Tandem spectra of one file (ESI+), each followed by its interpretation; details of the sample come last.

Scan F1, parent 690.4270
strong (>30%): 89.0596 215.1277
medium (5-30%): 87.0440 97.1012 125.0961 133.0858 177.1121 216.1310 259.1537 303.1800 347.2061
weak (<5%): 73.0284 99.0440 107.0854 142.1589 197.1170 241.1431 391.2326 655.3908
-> Ion C31H64NO15+, likely [M+NH4]+ of C31H60O15; structure open. (p = 0.96). Eluted at 265 s.
Chance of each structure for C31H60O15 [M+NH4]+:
  O=C(O)CCCCCCCC(=O)OCCOCCOCCOCCOCCOCCOCCOCCOCCOCCOCCO (in silico), p=20%
  something else, p=80%
Annotated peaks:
  347.2061 = C17H31O7+
  303.1800 = C15H27O6+
  259.1537 = C13H23O5+
  215.1277 = C11H19O4+
  177.1121 = C8H17O4+
  133.0858 = C6H13O3+
  125.0961 = C8H13O+
  97.1012 = C7H13+
  89.0596 = C4H9O2+
  87.0440 = C4H7O2+

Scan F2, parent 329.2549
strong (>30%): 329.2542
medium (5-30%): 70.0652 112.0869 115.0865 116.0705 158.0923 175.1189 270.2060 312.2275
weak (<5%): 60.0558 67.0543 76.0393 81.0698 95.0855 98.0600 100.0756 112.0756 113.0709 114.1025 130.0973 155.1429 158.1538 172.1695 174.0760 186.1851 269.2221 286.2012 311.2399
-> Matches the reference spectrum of C10:0 N-Acyl Arginine. Formula C16H32N4O3, ion [M+H]+, structure CCCCCCCCCC(=O)NC(CCCNC(=N)N)C(=O)O. Eluted at 265 s.
Annotated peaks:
  329.2542 = precursor
  312.2275 = C16H30N3O3+
  270.2060 = C15H28NO3+
  269.2221 = C15H29N2O2+
  186.1851 = C11H24NO+
  175.1189 = C6H15N4O2+
  172.1695 = C10H22NO+
  158.1538 = C9H20NO+
  158.0923 = C6H12N3O2+
  155.1429 = C10H19O+
  130.0973 = C5H12N3O+
  116.0705 = C5H10NO2+
  115.0865 = C5H11N2O+
  114.1025 = C5H12N3+
  113.0709 = C5H9N2O+
  112.0869 = C5H10N3+
  112.0756 = C6H10NO+
  100.0756 = C5H10NO+
  98.0600 = C5H8NO+
  95.0855 = C7H11+
  81.0698 = C6H9+
  76.0393 = C2H6NO2+
  70.0652 = C4H8N+
  67.0543 = C5H7+

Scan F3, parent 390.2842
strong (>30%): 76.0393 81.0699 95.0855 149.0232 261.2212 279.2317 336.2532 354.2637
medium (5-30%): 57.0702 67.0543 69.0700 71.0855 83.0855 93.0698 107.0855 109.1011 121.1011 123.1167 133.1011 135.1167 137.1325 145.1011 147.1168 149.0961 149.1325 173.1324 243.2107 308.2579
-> Ion C20H40NO6+, likely [M+H]+ of C20H39NO6; structure open. Class: Carboxylic acids and derivatives. (p = 0.95). Eluted at 266 s.
Chance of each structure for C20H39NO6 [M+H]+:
  O=C(O)CNC(=O)CCCCCCCC(O)C(O)CCCCCCCCO (in silico), p=12%
  something else, p=88%
Annotated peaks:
  354.2637 = C20H36NO4+
  336.2532 = C20H34NO3+
  308.2579 = C19H34NO2+
  279.2317 = C18H31O2+
  261.2212 = C18H29O+
  243.2107 = C18H27+
  173.1324 = C13H17+
  149.1325 = C11H17+
  149.0961 = C10H13O+
  149.0232 = C8H5O3+
  147.1168 = C11H15+
  145.1011 = C11H13+
  137.1325 = C10H17+
  135.1167 = C10H15+
  133.1011 = C10H13+
  123.1167 = C9H15+
  121.1011 = C9H13+
  109.1011 = C8H13+
  107.0855 = C8H11+
  95.0855 = C7H11+
  93.0698 = C7H9+
  83.0855 = C6H11+
  81.0699 = C6H9+
  76.0393 = C2H6NO2+
  71.0855 = C5H11+
  69.0700 = C5H9+
  67.0543 = C5H7+
  57.0702 = C4H9+

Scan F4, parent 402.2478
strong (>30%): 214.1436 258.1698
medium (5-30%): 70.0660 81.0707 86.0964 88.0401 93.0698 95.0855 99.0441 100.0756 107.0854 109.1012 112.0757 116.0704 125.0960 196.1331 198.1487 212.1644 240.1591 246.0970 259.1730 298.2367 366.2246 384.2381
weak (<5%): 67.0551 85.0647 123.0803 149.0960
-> Ion formula probably C20H36NO7+. (p = 0.79). Eluted at 266 s.
Annotated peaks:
  384.2381 = C20H34NO6+
  298.2367 = C17H32NO3+
  258.1698 = C13H24NO4+
  246.0970 = C10H16NO6+
  240.1591 = C13H22NO3+
  214.1436 = C11H20NO3+
  212.1644 = C12H22NO2+
  198.1487 = C11H20NO2+
  196.1331 = C11H18NO2+
  149.0960 = C10H13O+
  125.0960 = C8H13O+
  123.0803 = C8H11O+
  116.0704 = C5H10NO2+
  112.0757 = C6H10NO+
  109.1012 = C8H13+
  107.0854 = C8H11+
  100.0756 = C5H10NO+
  99.0441 = C5H7O2+
  95.0855 = C7H11+
  93.0698 = C7H9+
  88.0401 = C3H6NO2+
  86.0964 = C5H12N+
  85.0647 = C5H9O+
  81.0707 = C6H9+
  70.0660 = C4H8N+
  67.0551 = C5H7+

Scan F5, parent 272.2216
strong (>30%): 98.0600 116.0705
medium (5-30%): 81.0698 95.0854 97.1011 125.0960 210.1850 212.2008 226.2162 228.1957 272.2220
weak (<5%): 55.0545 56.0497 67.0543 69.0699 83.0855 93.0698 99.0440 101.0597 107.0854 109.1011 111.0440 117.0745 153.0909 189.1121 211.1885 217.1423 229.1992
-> Composition C15H30NO3+; not identified further. (p = 0.98). Eluted at 267 s.
Annotated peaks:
  272.2220 = precursor
  228.1957 = C13H26NO2+
  226.2162 = C14H28NO+
  212.2008 = C13H26NO+
  210.1850 = C13H24NO+
  125.0960 = C8H13O+
  116.0705 = C5H10NO2+
  109.1011 = C8H13+
  107.0854 = C8H11+
  98.0600 = C5H8NO+
  97.1011 = C7H13+
  95.0854 = C7H11+
  83.0855 = C6H11+
  81.0698 = C6H9+
  67.0543 = C5H7+

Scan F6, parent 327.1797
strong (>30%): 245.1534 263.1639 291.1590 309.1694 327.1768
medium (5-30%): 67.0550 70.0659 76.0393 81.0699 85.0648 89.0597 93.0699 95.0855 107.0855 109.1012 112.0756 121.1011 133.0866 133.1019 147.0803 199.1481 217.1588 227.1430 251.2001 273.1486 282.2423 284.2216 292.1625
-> Composition C17H27O6+; not identified further. (p = 1.00). Eluted at 267 s.
Annotated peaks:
  327.1768 = precursor
  309.1694 = C17H25O5+
  291.1590 = C17H23O4+
  273.1486 = C17H21O3+
  263.1639 = C16H23O3+
  245.1534 = C16H21O2+
  227.1430 = C16H19O+
  217.1588 = C15H21O+
  199.1481 = C15H19+
  147.0803 = C10H11O+
  133.1019 = C10H13+
  133.0866 = C6H13O3+
  121.1011 = C9H13+
  109.1012 = C8H13+
  107.0855 = C8H11+
  95.0855 = C7H11+
  93.0699 = C7H9+
  89.0597 = C4H9O2+
  85.0648 = C5H9O+
  81.0699 = C6H9+
  67.0550 = C5H7+

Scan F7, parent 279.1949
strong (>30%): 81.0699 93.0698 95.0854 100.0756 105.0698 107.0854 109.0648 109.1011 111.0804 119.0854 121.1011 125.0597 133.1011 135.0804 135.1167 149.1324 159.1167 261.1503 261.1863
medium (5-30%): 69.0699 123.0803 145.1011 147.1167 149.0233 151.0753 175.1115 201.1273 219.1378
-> Composition C17H27O3+; not identified further. (p = 1.00). Eluted at 269 s.
Annotated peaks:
  219.1378 = C14H19O2+
  201.1273 = C14H17O+
  175.1115 = C12H15O+
  159.1167 = C12H15+
  151.0753 = C9H11O2+
  149.1324 = C11H17+
  147.1167 = C11H15+
  145.1011 = C11H13+
  135.1167 = C10H15+
  135.0804 = C9H11O+
  133.1011 = C10H13+
  125.0597 = C7H9O2+
  123.0803 = C8H11O+
  121.1011 = C9H13+
  119.0854 = C9H11+
  111.0804 = C7H11O+
  109.1011 = C8H13+
  109.0648 = C7H9O+
  107.0854 = C8H11+
  105.0698 = C8H9+
  95.0854 = C7H11+
  93.0698 = C7H9+
  81.0699 = C6H9+
  69.0699 = C5H9+

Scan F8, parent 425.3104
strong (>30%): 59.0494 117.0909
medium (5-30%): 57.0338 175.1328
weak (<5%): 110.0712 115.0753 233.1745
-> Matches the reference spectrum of PPG (7). Formula C21H44O8, ion [M+H]+, structure CC(O)COC(C)COC(C)COC(C)COC(C)COC(C)COC(C)CO. (Organic oxygen compounds / Organooxygen compounds). Eluted at 269 s.
Annotated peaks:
  233.1745 = C12H25O4+
  175.1328 = C9H19O3+
  117.0909 = C6H13O2+
  115.0753 = C6H11O2+
  59.0494 = C3H7O+
  57.0338 = C3H5O+

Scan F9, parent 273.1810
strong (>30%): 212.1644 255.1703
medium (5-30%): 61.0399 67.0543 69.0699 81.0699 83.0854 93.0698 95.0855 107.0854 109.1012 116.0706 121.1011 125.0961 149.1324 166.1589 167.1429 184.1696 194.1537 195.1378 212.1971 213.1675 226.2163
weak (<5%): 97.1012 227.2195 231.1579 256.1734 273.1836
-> Ion formula probably C13H25N2O4+. (p = 0.61). Eluted at 270 s.
Chance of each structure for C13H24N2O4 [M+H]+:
  CC(C)C(C)C(=O)CC(CCCNC(N)=O)C(=O)O, p=20%
  something else, p=80%
Annotated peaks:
  273.1836 = precursor
  255.1703 = C13H23N2O3+
  231.1579 = C12H23O4+
  212.1644 = C12H22NO2+
  195.1378 = C12H19O2+
  194.1537 = C12H20NO+
  184.1696 = C11H22NO+
  167.1429 = C11H19O+
  166.1589 = C11H20N+
  149.1324 = C11H17+
  125.0961 = C8H13O+
  121.1011 = C9H13+
  116.0706 = C5H10NO2+
  109.1012 = C8H13+
  107.0854 = C8H11+
  97.1012 = C7H13+
  95.0855 = C7H11+
  93.0698 = C7H9+
  83.0854 = C6H11+
  81.0699 = C6H9+
  69.0699 = C5H9+
  67.0543 = C5H7+

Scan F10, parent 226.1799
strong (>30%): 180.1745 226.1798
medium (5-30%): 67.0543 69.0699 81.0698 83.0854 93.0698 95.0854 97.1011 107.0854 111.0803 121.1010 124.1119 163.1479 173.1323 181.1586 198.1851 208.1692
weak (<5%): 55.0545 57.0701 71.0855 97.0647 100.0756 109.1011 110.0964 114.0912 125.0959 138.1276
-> Composition C13H24NO2+; not identified further. (p = 1.00). Eluted at 270 s.
Annotated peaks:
  226.1798 = precursor
  208.1692 = C13H22NO+
  198.1851 = C12H24NO+
  181.1586 = C12H21O+
  180.1745 = C12H22N+
  173.1323 = C13H17+
  163.1479 = C12H19+
  138.1276 = C9H16N+
  125.0959 = C8H13O+
  124.1119 = C8H14N+
  121.1010 = C9H13+
  114.0912 = C6H12NO+
  111.0803 = C7H11O+
  110.0964 = C7H12N+
  109.1011 = C8H13+
  107.0854 = C8H11+
  100.0756 = C5H10NO+
  97.1011 = C7H13+
  97.0647 = C6H9O+
  95.0854 = C7H11+
  93.0698 = C7H9+
  83.0854 = C6H11+
  81.0698 = C6H9+
  71.0855 = C5H11+
  69.0699 = C5H9+
  67.0543 = C5H7+
  57.0701 = C4H9+
  55.0545 = C4H7+

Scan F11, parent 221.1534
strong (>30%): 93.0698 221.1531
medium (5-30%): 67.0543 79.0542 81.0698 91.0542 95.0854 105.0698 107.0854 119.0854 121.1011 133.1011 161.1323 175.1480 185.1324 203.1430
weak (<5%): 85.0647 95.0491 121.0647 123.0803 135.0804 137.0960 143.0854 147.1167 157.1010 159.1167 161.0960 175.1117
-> Composition C14H21O2+; not identified further. (p = 1.00). Eluted at 271 s.
Annotated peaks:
  221.1531 = precursor
  203.1430 = C14H19O+
  185.1324 = C14H17+
  175.1480 = C13H19+
  175.1117 = C12H15O+
  161.1323 = C12H17+
  161.0960 = C11H13O+
  159.1167 = C12H15+
  157.1010 = C12H13+
  143.0854 = C11H11+
  133.1011 = C10H13+
  123.0803 = C8H11O+
  121.1011 = C9H13+
  119.0854 = C9H11+
  107.0854 = C8H11+
  105.0698 = C8H9+
  95.0854 = C7H11+
  95.0491 = C6H7O+
  93.0698 = C7H9+
  91.0542 = C7H7+
  81.0698 = C6H9+
  79.0542 = C6H7+
  67.0543 = C5H7+

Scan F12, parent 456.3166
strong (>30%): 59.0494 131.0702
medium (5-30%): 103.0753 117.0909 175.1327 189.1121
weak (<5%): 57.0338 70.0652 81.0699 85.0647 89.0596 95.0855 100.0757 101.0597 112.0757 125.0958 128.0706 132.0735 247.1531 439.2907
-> Ion C21H46NO9+, likely [M+NH4]+ of C21H42O9; structure open. (p = 0.97). Eluted at 271 s.
Chance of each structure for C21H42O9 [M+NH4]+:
  CC(O)COC(C)COC(C)COC(C)COC(C)COC(C)COC(C)C(=O)O (in silico), p=15%
  CC(O)COC(C)COC(C)COC(C)COC(C)COC(C)COCCC(=O)O, p=5%
  something else, p=80%
Annotated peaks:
  189.1121 = C9H17O4+
  175.1327 = C9H19O3+
  131.0702 = C6H11O3+
  117.0909 = C6H13O2+
  103.0753 = C5H11O2+
  59.0494 = C3H7O+

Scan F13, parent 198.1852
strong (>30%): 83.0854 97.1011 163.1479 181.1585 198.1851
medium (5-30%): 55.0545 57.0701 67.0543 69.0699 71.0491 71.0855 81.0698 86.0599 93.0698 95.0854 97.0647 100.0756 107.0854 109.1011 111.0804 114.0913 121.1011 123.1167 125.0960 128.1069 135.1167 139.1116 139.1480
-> Composition C12H24NO+; not identified further. (p = 1.00). Eluted at 271 s.
Annotated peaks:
  198.1851 = precursor
  181.1585 = C12H21O+
  163.1479 = C12H19+
  139.1480 = C10H19+
  139.1116 = C9H15O+
  135.1167 = C10H15+
  128.1069 = C7H14NO+
  125.0960 = C8H13O+
  123.1167 = C9H15+
  121.1011 = C9H13+
  114.0913 = C6H12NO+
  111.0804 = C7H11O+
  109.1011 = C8H13+
  107.0854 = C8H11+
  100.0756 = C5H10NO+
  97.1011 = C7H13+
  97.0647 = C6H9O+
  95.0854 = C7H11+
  93.0698 = C7H9+
  86.0599 = C4H8NO+
  83.0854 = C6H11+
  81.0698 = C6H9+
  71.0855 = C5H11+
  71.0491 = C4H7O+
  69.0699 = C5H9+
  67.0543 = C5H7+
  57.0701 = C4H9+
  55.0545 = C4H7+

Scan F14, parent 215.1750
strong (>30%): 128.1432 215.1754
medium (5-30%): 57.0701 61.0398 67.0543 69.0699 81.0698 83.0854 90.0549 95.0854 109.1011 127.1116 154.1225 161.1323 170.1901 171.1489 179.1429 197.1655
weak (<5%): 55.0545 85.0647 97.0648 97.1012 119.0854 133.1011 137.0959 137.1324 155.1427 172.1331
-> Ion formula probably C11H23N2O2+. (p = 0.83). Eluted at 272 s.
Annotated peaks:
  215.1754 = precursor
  197.1655 = C11H21N2O+
  172.1331 = C9H18NO2+
  171.1489 = C9H19N2O+
  155.1427 = C10H19O+
  154.1225 = C9H16NO+
  137.1324 = C10H17+
  137.0959 = C9H13O+
  133.1011 = C10H13+
  128.1432 = C8H18N+
  127.1116 = C8H15O+
  119.0854 = C9H11+
  109.1011 = C8H13+
  97.1012 = C7H13+
  97.0648 = C6H9O+
  95.0854 = C7H11+
  90.0549 = C3H8NO2+
  85.0647 = C5H9O+
  83.0854 = C6H11+
  81.0698 = C6H9+
  69.0699 = C5H9+
  67.0543 = C5H7+
  57.0701 = C4H9+
  55.0545 = C4H7+

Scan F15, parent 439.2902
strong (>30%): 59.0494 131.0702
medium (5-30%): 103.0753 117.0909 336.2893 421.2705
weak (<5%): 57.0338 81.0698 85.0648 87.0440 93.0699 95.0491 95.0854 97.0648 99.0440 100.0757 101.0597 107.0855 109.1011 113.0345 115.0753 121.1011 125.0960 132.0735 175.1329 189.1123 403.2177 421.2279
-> Ion C21H43O9+, likely [M+H]+ of C21H42O9; structure open. Class: Organooxygen compounds. (p = 0.94). Eluted at 272 s.
Chance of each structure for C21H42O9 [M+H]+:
  CC(O)COC(C)COC(C)COC(C)COC(C)COC(C)COC(C)C(=O)O (in silico), p=17%
  CC(O)COC(C)COC(C)COC(C)COC(C)COC(C)COCCC(=O)O, p=8%
  something else, p=75%
Annotated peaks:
  175.1329 = C9H19O3+
  131.0702 = C6H11O3+
  117.0909 = C6H13O2+
  115.0753 = C6H11O2+
  103.0753 = C5H11O2+
  101.0597 = C5H9O2+
  85.0648 = C5H9O+
  59.0494 = C3H7O+

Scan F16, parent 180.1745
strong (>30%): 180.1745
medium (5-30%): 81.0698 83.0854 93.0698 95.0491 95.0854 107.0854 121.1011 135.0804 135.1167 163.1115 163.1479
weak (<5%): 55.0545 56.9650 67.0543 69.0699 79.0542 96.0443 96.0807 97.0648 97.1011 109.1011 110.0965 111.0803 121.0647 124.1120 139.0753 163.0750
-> Composition C12H22N+; not identified further. May be an in-source fragment. (p = 1.00) Co-elutes with F10, which gives this ion as a fragment: possibly formed in the source. Eluted at 273 s.
Annotated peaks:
  180.1745 = precursor
  163.1479 = C12H19+
  135.1167 = C10H15+
  124.1120 = C8H14N+
  121.1011 = C9H13+
  110.0965 = C7H12N+
  109.1011 = C8H13+
  107.0854 = C8H11+
  97.1011 = C7H13+
  96.0807 = C6H10N+
  95.0854 = C7H11+
  93.0698 = C7H9+
  83.0854 = C6H11+
  81.0698 = C6H9+
  79.0542 = C6H7+
  69.0699 = C5H9+
  67.0543 = C5H7+
  55.0545 = C4H7+

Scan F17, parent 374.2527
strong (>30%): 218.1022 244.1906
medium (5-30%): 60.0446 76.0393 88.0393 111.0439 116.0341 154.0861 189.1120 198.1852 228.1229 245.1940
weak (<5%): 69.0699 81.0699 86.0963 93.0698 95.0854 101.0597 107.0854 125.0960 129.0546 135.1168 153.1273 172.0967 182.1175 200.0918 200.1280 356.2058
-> Ion formula probably C19H36NO6+. (p = 0.86). Eluted at 274 s.
Annotated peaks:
  244.1906 = C13H26NO3+
  228.1229 = C11H18NO4+
  218.1022 = C9H16NO5+
  200.1280 = C10H18NO3+
  198.1852 = C12H24NO+
  189.1120 = C9H17O4+
  182.1175 = C10H16NO2+
  154.0861 = C8H12NO2+
  153.1273 = C10H17O+
  135.1168 = C10H15+
  129.0546 = C6H9O3+
  116.0341 = C4H6NO3+
  111.0439 = C6H7O2+
  101.0597 = C5H9O2+
  95.0854 = C7H11+
  88.0393 = C3H6NO2+
  81.0699 = C6H9+
  76.0393 = C2H6NO2+
  60.0446 = C2H6NO+

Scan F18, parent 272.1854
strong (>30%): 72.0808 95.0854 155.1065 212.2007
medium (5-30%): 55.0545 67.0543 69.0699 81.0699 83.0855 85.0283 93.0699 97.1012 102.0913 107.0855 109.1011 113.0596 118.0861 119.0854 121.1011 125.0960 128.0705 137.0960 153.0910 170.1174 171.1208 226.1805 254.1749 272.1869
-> Ion C14H26NO4+, likely [M+H]+ of C14H25NO4; structure open. Class: Carboxylic acids and derivatives. (p = 0.90). Eluted at 274 s.
Annotated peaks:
  272.1869 = precursor
  254.1749 = C14H24NO3+
  226.1805 = C13H24NO2+
  170.1174 = C9H16NO2+
  155.1065 = C9H15O2+
  153.0910 = C9H13O2+
  137.0960 = C9H13O+
  128.0705 = C6H10NO2+
  125.0960 = C8H13O+
  121.1011 = C9H13+
  119.0854 = C9H11+
  118.0861 = C5H12NO2+
  113.0596 = C6H9O2+
  109.1011 = C8H13+
  107.0855 = C8H11+
  102.0913 = C5H12NO+
  97.1012 = C7H13+
  95.0854 = C7H11+
  93.0699 = C7H9+
  85.0283 = C4H5O2+
  83.0855 = C6H11+
  81.0699 = C6H9+
  72.0808 = C4H10N+
  69.0699 = C5H9+
  67.0543 = C5H7+
  55.0545 = C4H7+

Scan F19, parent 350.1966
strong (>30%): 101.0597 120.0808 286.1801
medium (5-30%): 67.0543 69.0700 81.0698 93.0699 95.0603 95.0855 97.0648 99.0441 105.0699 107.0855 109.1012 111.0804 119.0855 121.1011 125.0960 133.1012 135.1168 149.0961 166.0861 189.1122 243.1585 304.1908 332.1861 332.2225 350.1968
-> Ion C19H28NO5+, likely [M+H]+ of C19H27NO5; structure open. Class: Carboxylic acids and derivatives. (p = 0.94). Eluted at 275 s.
Chance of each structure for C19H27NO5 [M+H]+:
  O=C(O)CCCCCCCCC(=O)NC(Cc1ccccc1)C(=O)O (in silico), p=19%
  something else, p=81%
Annotated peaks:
  350.1968 = precursor
  332.1861 = C19H26NO4+
  304.1908 = C18H26NO3+
  286.1801 = C18H24NO2+
  243.1585 = C13H23O4+
  189.1122 = C9H17O4+
  166.0861 = C9H12NO2+
  149.0961 = C10H13O+
  135.1168 = C10H15+
  133.1012 = C10H13+
  125.0960 = C8H13O+
  121.1011 = C9H13+
  120.0808 = C8H10N+
  119.0855 = C9H11+
  111.0804 = C7H11O+
  109.1012 = C8H13+
  107.0855 = C8H11+
  105.0699 = C8H9+
  101.0597 = C5H9O2+
  99.0441 = C5H7O2+
  97.0648 = C6H9O+
  95.0855 = C7H11+
  93.0699 = C7H9+
  81.0698 = C6H9+
  69.0700 = C5H9+
  67.0543 = C5H7+

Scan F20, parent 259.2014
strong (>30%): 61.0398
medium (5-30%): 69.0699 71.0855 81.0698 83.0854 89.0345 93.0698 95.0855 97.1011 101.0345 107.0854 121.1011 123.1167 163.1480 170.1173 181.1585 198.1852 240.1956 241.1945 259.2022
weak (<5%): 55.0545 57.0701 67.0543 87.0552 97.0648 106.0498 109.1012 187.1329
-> Ion formula probably C13H27N2O3+. (p = 0.59). Eluted at 275 s.
Annotated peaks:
  259.2022 = precursor
  198.1852 = C12H24NO+
  181.1585 = C12H21O+
  170.1173 = C9H16NO2+
  163.1480 = C12H19+
  123.1167 = C9H15+
  121.1011 = C9H13+
  107.0854 = C8H11+
  106.0498 = C3H8NO3+
  101.0345 = C3H5N2O2+
  97.1011 = C7H13+
  97.0648 = C6H9O+
  95.0855 = C7H11+
  93.0698 = C7H9+
  89.0345 = C2H5N2O2+
  83.0854 = C6H11+
  81.0698 = C6H9+
  71.0855 = C5H11+
  69.0699 = C5H9+
  67.0543 = C5H7+
  57.0701 = C4H9+

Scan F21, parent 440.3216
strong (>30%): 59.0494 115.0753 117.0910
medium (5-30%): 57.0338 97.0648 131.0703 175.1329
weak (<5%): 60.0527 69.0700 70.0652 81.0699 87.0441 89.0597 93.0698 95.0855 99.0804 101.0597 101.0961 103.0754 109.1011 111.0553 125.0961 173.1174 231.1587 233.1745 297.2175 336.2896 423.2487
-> Ion C21H46NO8+, likely [M+NH4]+ of C21H42O8; structure open. Class: Organooxygen compounds. (p = 0.96). Eluted at 275 s.
Chance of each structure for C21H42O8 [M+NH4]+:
  CC(O)COC(C)COC(C)COC(C)COC(C)COC(C)COCC1CO1 (in silico), p=10%
  CC(=O)COC(C)COC(C)COC(C)COC(C)COC(C)COC(C)CO (in silico), p=3%
  something else, p=87%
Annotated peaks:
  175.1329 = C9H19O3+
  173.1174 = C9H17O3+
  131.0703 = C6H11O3+
  117.0910 = C6H13O2+
  115.0753 = C6H11O2+
  97.0648 = C6H9O+
  81.0699 = C6H9+
  59.0494 = C3H7O+
  57.0338 = C3H5O+

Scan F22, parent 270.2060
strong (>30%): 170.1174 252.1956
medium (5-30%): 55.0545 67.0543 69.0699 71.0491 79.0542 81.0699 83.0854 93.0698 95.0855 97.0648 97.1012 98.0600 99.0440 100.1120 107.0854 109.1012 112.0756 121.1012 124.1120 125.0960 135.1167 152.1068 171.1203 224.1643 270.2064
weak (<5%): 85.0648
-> Composition C15H28NO3+; not identified further. (p = 0.98). Eluted at 275 s.
Annotated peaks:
  270.2064 = precursor
  252.1956 = C15H26NO2+
  224.1643 = C13H22NO2+
  170.1174 = C9H16NO2+
  152.1068 = C9H14NO+
  135.1167 = C10H15+
  125.0960 = C8H13O+
  124.1120 = C8H14N+
  121.1012 = C9H13+
  112.0756 = C6H10NO+
  109.1012 = C8H13+
  107.0854 = C8H11+
  100.1120 = C6H14N+
  99.0440 = C5H7O2+
  98.0600 = C5H8NO+
  97.1012 = C7H13+
  97.0648 = C6H9O+
  95.0855 = C7H11+
  93.0698 = C7H9+
  85.0648 = C5H9O+
  83.0854 = C6H11+
  81.0699 = C6H9+
  79.0542 = C6H7+
  71.0491 = C4H7O+
  69.0699 = C5H9+
  67.0543 = C5H7+
  55.0545 = C4H7+

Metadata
Source given for the study: built environment
Acquired on: Q Exactive
Study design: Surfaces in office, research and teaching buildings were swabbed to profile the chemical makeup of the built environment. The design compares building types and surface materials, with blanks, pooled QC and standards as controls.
Sample: method: C18 positive ESI Q Exactive Plus; setting: research building; surface location: door_handle_lab; material: metal surface swab; extract: 50% ethanol
Data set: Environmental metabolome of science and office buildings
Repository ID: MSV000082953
